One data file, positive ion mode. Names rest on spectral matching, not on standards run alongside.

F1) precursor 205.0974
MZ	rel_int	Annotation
118.066	0.07	C8H8N+ (C3H5NO2 lost)
132.081	0.02	C9H10N+ (C2H3NO2 lost)
144.081	0.08	C10H10N+ (CH3NO2 lost)
146.060	0.17	C9H8NO+ (C2H5NO lost)
159.092	0.05	C10H11N2+ (CH2O2 lost)
170.059	0.03
188.070	1.00	C11H10NO2+ (NH3 lost)
189.075	0.11
205.098	0.31	C11H13N2O2+ (precursor)
Annotation: Putatively Tryptophan (C11H12N2O2, [M+H]+): NC(Cc1c[nH]c2ccccc12)C(=O)O The spectrum does not separate it from O=C(O)CNCc1c[nH]c2ccccc12. Retention time: 76 s.

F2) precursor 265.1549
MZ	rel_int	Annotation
89.107	0.02	C4H13N2+
117.033	0.03	C8H5O+
145.028	0.20	C9H5O2+
149.062	0.05
177.055	1.00	C10H9O3+ feruloyl acylium
178.058	0.08
248.133	0.02
254.112	0.02
265.155	0.58	C14H21N2O3+ (precursor)
Annotation: Neutral formula C14H20N2O3 ([M+H]+); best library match Feruloylputrescine, SMILES COc1cc(C=CC(=O)NCCCCN)ccc1O. Retention time: 91 s.

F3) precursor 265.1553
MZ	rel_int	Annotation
89.109	0.04
117.035	0.06
131.055	0.03
145.030	0.23	C9H5O2+
146.033	0.02
147.007	0.03
149.060	0.05	C9H9O2+
163.039	0.04
170.961	0.03
177.055	1.00	C10H9O3+ feruloyl acylium
178.061	0.07
248.131	0.04
265.156	0.54	C14H21N2O3+ (precursor)
Annotation: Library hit: Feruloylputrescine; C14H20N2O3; [M+H]+; COc1cc(C=CC(=O)NCCCCN)ccc1O. Retention time: 93 s.

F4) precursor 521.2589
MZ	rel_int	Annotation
99.080	0.05	C6H11O+
121.026	0.03
121.066	0.07	C8H9O+
121.102	0.07	C9H13+
122.108	0.03
123.083	0.04
133.103	0.03
138.094	0.05
149.098	0.14
149.131	0.04
151.112	0.07	C10H15O+
163.147	0.06
173.133	0.07	C13H17+
175.041	0.05
191.144	0.23	C13H19O+
207.066	0.22	C11H11O4+
207.139	0.11
209.153	1.00	C13H21O2+
210.158	0.17
211.164	0.07
223.096	0.11
225.150	0.14
227.164	0.45	C13H23O3+
369.125	0.04
371.212	0.03
389.220	0.05
498.492	0.03
507.498	0.07
Annotation: C24H41O12+; most likely C24H40O12 as [M+H]+. No structure assigned. Class: Fatty Acyls. Estimated probability 0.94. Retention time: 124 s.

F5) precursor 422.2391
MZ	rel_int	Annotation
97.028	0.02
121.106	0.04
123.081	0.08	C8H11O+
127.037	0.02
137.133	0.06	C10H17+
145.048	0.03
147.119	0.07
161.130	0.05
179.144	0.21	C12H19O+
189.131	0.03
207.138	0.34	C13H19O2+
208.145	0.04
225.149	1.00	C13H21O3+
226.150	0.08
227.156	0.03
243.159	0.57	C13H23O4+
244.164	0.04
263.098	0.02
299.118	0.07
300.119	0.02
312.108	0.02
341.127	0.03
343.163	0.03
359.141	0.03
Annotation: C19H36NO9+; most likely C19H32O9 as [M+NH4]+. No structure assigned. Estimated probability 0.95. Retention time: 135 s.

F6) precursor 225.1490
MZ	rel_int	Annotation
79.059	0.05
83.085	0.06	C6H11+
95.052	0.03
95.086	0.11	C7H11+
107.086	0.09	C8H11+
111.084	0.06
121.098	0.04
123.081	0.08	C8H11O+
135.082	0.07	C9H11O+ (C4H10O2 lost)
137.048	0.04
137.097	0.03
137.133	0.11	C10H17+ (C3H4O3 lost)
138.138	0.04
149.098	0.04
151.073	0.08
152.081	0.04
156.862	0.03
156.943	0.04
161.133	0.14	C12H17+ (CH2O2 + H2O lost)
165.092	0.05
179.143	0.32	C12H19O+ (CH2O2 lost)
189.129	0.12
200.994	0.03
207.072	0.03
207.138	1.00	C13H19O2+ (H2O lost)
208.146	0.16	C13H20O2+•
213.094	0.03
225.149	0.80	C13H21O3+ (precursor)
Annotation: C13H21O3+; most likely C13H20O3 as [M+H]+. No structure assigned. Estimated probability 0.91. Retention time: 136 s.

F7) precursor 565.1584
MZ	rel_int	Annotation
105.035	0.04
152.068	0.12
175.039	0.04	C10H7O3+
207.067	0.09
225.145	0.04
271.066	0.06	C8H15O10+
283.060	0.58	C16H11O5+
284.068	0.09
295.066	0.04	C10H15O10+
297.070	0.04
308.048	0.04
309.078	0.10
313.070	1.00	C17H13O6+
314.079	0.19	C17H14O6+•
323.093	0.13	C19H15O5+
337.073	0.32
338.074	0.06
349.077	0.07	C13H17O11+
361.071	0.08
367.081	0.13	C20H15O7+
379.079	0.14
397.091	0.22	C21H17O8+
415.058	0.06
415.100	0.29
416.094	0.05
433.114	0.72	C21H21O10+
434.118	0.26
565.155	0.88	C26H29O14+ (precursor)
Annotation: C26H29O14+; most likely C26H28O14 as [M+H]+. No structure assigned. Estimated probability 0.93. Retention time: 136 s.
Ranked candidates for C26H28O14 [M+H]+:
  O=c1cc(-c2ccc(O)cc2)oc2c(C3OC(CO)C(O)C(O)C3OC3OCC(O)C(O)C3O)c(O)cc(O)c12, p=0.33
  Isovitexin 2''-O-arabinoside, O=c1cc(-c2ccc(O)cc2)oc2cc(O)c(C3OC(CO)C(O)C(O)C3OC3OCC(O)C(O)C3O)c(O)c12, p=0.13
  other, p=0.54

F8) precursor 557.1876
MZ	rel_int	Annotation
93.071	0.05	C4H10FO+
159.082	0.04
171.080	0.06
175.039	0.21	C10H7O3+
203.073	0.04	C10H8FN4+
227.074	0.14
229.085	0.04
245.045	0.04
245.081	0.95	C7H10FN6O3+
246.083	0.21
253.077	0.05
263.092	0.12
270.124	0.04
273.078	0.09
287.088	0.07
329.045	0.04
337.105	0.10
361.122	0.04
379.076	0.04
407.132	1.00
408.132	0.15
409.134	0.05
410.145	0.06
429.165	0.04	C24H19F2N6+
431.091	0.04
511.785	0.05
519.166	0.06
539.174	0.11	C28H21F2N8O2+ (H2O lost)
Annotation: Best formula C28H22F2N8O3 as [M+H]+; not identified further. Retention time: 139 s.

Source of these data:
Organism: Citrus sinensis
Acquired on: maXis 4G
Preparation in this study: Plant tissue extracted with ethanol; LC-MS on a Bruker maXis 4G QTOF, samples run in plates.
Hlb disease rating: 4
Strain: Valencia
Genotype: rootstock: Swingle
Health: Sick
Material: Roots
Study: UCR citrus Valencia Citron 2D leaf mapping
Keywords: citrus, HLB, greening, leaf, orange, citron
